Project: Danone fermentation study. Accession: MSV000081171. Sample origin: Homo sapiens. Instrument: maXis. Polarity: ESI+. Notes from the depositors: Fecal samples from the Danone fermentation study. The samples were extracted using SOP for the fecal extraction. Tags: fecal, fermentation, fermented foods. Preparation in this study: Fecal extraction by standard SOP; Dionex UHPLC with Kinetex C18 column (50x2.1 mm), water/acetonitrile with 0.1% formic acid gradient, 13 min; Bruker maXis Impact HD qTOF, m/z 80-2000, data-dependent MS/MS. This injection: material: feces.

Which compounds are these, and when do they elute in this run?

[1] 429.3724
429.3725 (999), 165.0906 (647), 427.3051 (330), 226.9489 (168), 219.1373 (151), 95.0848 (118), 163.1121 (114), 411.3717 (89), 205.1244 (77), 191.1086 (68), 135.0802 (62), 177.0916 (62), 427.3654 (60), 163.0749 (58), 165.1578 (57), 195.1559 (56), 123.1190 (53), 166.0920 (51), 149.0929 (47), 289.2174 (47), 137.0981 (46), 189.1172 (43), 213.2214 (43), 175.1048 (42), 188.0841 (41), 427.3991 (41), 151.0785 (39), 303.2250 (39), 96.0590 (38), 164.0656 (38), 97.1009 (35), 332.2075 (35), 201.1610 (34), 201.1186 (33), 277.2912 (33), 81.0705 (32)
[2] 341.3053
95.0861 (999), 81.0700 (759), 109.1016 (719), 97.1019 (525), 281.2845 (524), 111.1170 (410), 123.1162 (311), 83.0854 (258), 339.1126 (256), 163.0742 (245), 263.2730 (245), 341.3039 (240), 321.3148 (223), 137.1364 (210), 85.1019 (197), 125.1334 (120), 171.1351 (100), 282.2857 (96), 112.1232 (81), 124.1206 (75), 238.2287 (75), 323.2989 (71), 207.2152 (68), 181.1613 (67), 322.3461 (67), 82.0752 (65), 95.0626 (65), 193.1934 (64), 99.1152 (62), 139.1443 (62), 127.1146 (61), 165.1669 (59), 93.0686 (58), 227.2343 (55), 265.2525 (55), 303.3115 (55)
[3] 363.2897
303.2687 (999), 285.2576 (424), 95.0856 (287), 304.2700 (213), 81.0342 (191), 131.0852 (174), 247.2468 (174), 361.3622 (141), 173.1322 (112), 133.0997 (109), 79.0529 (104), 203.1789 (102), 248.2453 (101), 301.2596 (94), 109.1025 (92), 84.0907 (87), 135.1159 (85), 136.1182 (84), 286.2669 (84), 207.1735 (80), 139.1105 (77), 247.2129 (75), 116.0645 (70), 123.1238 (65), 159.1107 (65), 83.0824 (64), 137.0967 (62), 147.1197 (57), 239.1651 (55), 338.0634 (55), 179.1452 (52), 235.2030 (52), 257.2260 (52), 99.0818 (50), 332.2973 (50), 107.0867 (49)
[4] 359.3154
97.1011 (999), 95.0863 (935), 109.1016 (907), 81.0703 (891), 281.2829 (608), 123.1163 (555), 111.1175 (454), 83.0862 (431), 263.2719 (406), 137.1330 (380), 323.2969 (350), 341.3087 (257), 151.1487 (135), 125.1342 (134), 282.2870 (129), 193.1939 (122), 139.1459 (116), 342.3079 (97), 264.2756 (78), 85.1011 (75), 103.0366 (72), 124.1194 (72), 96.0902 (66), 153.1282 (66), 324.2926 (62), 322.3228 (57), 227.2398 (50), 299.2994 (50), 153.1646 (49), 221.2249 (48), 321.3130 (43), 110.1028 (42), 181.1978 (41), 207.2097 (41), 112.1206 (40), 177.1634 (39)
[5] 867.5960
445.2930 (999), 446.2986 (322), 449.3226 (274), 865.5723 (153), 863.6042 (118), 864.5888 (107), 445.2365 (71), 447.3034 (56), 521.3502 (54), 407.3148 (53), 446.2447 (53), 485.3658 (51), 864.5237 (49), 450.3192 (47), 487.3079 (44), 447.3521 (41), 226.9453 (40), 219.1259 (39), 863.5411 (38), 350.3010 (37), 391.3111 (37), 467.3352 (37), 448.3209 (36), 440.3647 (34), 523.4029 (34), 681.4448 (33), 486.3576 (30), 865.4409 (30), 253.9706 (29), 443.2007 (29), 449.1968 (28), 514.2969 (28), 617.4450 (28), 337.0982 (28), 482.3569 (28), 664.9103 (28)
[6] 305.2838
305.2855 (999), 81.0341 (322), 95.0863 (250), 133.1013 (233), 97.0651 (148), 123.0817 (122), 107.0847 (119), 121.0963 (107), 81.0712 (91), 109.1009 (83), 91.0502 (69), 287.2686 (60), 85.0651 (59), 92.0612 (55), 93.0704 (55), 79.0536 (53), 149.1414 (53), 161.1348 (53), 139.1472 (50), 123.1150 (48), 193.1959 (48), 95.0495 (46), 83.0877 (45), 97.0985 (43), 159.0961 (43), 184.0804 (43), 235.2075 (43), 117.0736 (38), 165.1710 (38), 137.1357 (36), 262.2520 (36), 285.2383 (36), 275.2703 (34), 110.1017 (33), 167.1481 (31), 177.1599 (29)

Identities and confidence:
1 (429.3724): Ion formula C29H49O2+; adduct and structure open. Elutes at 9.2 min.
Assigned peaks: 81.0705 C6H9+; 95.0848 C7H11+; 97.1009 C7H13+; 135.0802 C9H11O+; 163.0749 C10H11O2+; 163.1121 C11H15O+; 165.0906 C10H13O2+; 177.0916 C11H13O2+; 213.2214 C14H29O+; 219.1373 C14H19O2+; 289.2174 C19H29O2+; 429.3725 C29H49O2+ precursor
2 (341.3053): Ion formula C21H41O3+; adduct and structure open. Elutes at 7.5 min.
Assigned peaks: 81.0700 C6H9+; 83.0854 C6H11+; 85.1019 C6H13+; 95.0861 C7H11+; 97.1019 C7H13+; 109.1016 C8H13+; 111.1170 C8H15+; 123.1162 C9H15+; 125.1334 C9H17+; 263.2730 C19H35+ (loss of C2H6O3); 265.2525 C18H33O+ (loss of C3H8O2); 281.2845 C19H37O+ (loss of C2H4O2); 341.3039 C21H41O3+ precursor
3 (363.2897): Ion formula C23H39O3+; adduct and structure open. Class: Prenol lipids. Elutes at 7.3 min.
Structure candidates for C23H38O3 [M+H]+, most likely first: CC(=O)OCCC1(O)CCC2C3CCC4CCCCC4(C)C3CCC21C (9%); C=CC1(C)C(O)CCC2C3(C)CCC(OC(C)=O)C(C)(C)C3CCC21C (4%); CC(=O)OC1CCC2(C)C(CCC3C4CCC(CCO)C4(C)CCC32)C1 (4%); other (83%)
Assigned peaks: 81.0342 C5H5O+; 95.0856 C7H11+; 131.0852 C10H11+; 137.0967 C9H13O+; 173.1322 C13H17+; 203.1789 C15H23+; 239.1651 C14H23O3+; 257.2260 C19H29+; 285.2576 C21H33+ (loss of C2H6O3); 303.2687 C21H35O+ (loss of C2H4O2)
4 (359.3154): Likely formula C21H42O4 ([M+H]+, ion C21H43O4+). Class: Fatty Acyls. Elutes at 7.5 min.
Structure candidates for C21H42O4 [M+H]+, most likely first: CCCCCCCCCCCCCCCC(O)CC(O)COC(C)=O (in silico) (15%); other (85%)
Assigned peaks: 81.0703 C6H9+; 83.0862 C6H11+; 85.1011 C6H13+; 95.0863 C7H11+; 97.1011 C7H13+; 109.1016 C8H13+; 111.1175 C8H15+; 123.1163 C9H15+; 137.1330 C10H17+; 151.1487 C11H19+; 153.1282 C10H17O+; 153.1646 C11H21+
5 (867.5960): Ion formula C50H84NaO10+; adduct and structure open. Elutes at 7.8 min.
Assigned peaks: 445.2930 C25H42NaO5+; 449.3226 C25H46NaO5+
6 (305.2838): Ion formula C21H37O+; adduct and structure open. Elutes at 7.7 min.
Assigned peaks: 79.0536 C6H7+; 81.0341 C5H5O+; 85.0651 C5H9O+; 92.0612 C7H8+•; 93.0704 C7H9+; 95.0495 C6H7O+; 95.0863 C7H11+; 97.0651 C6H9O+; 107.0847 C8H11+; 109.1009 C8H13+; 133.1013 C10H13+; 193.1959 C14H25+; 305.2855 C21H37O+ precursor
